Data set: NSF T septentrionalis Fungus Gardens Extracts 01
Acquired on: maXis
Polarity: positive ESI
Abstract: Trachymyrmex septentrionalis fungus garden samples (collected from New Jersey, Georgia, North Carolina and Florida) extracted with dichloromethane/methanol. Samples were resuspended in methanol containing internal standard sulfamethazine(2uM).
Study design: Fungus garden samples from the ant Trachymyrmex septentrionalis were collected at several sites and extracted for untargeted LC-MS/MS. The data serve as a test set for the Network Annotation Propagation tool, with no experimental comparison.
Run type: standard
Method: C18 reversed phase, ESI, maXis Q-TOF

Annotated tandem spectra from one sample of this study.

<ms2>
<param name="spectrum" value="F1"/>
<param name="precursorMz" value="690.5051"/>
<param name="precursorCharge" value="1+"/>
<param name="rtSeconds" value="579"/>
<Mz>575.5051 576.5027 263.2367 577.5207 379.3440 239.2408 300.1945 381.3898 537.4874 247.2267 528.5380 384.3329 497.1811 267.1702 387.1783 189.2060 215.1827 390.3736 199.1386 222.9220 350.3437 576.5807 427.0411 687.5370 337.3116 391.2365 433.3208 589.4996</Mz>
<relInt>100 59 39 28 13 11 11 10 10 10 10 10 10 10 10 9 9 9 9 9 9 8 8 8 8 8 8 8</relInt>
<ion>"" "" "C18H31O+" "" "" "" "" "" "C34H65O4+" "C14H31O3+" "" "" "" "" "" "" "" "C26H48NO+" "" "" "" "" "" "" "" "" "" ""</ion>
</ms2>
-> Ion formula C37H73NO8P+; adduct and structure open. Class: Glycerophospholipids.

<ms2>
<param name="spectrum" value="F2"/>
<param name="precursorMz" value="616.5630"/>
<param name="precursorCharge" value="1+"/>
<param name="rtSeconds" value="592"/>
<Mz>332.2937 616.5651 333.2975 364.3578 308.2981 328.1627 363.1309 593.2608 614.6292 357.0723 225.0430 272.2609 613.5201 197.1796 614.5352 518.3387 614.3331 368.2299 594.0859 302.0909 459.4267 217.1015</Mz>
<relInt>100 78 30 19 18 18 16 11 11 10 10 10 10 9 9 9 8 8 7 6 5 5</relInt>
<ion>"" "C38H75NNaO3+ (precursor)" "" "C24H46NO+" "" "" "" "" "" "" "" "" "" "" "" "" "" "" "" "" "" ""</ion>
</ms2>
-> Ion formula C38H75NNaO3+; adduct and structure open. This ion alone may not settle the call.

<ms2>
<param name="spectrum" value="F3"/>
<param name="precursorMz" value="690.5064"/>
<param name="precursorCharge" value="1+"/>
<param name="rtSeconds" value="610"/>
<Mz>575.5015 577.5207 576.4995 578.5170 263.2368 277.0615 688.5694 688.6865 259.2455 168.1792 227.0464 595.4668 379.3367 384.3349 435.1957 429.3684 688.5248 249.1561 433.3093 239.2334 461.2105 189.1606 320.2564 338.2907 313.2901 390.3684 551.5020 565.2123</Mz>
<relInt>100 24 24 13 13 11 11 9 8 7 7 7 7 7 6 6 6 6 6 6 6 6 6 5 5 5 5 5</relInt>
<ion>"" "" "C36H66NO4+" "" "C18H31O+" "C14H14O4P+" "" "" "" "" "C10H12O4P+" "C32H68O7P+ (C5H5NO lost)" "C28H43+" "" "" "" "" "" "C23H46O5P+" "" "" "" "" "" "C23H37+" "" "C35H67O4+" ""</ion>
</ms2>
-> Ion formula C37H73NO8P+; adduct and structure open. Class: Glycerophospholipids.

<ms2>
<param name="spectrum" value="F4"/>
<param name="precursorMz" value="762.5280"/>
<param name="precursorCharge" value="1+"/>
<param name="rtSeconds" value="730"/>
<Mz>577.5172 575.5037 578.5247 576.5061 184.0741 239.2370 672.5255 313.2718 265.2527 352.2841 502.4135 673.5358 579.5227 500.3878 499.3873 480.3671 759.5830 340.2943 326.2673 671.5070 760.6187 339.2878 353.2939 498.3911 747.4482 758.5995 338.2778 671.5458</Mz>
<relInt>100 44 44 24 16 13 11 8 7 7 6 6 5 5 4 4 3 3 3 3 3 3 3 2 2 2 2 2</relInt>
<ion>"C37H69O4+" "C37H67O4+" "C33H73NO4P+" "" "" "C16H31O+" "" "" "C18H33O+" "C21H38NO3+" "" "" "" "C28H55NO4P+" "" "C28H50NO5+" "" "" "" "" "" "" "" "" "" "" "" ""</ion>
</ms2>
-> phosphatidylserine; PS 34:1; C40H76NO10P; [M+H]+.
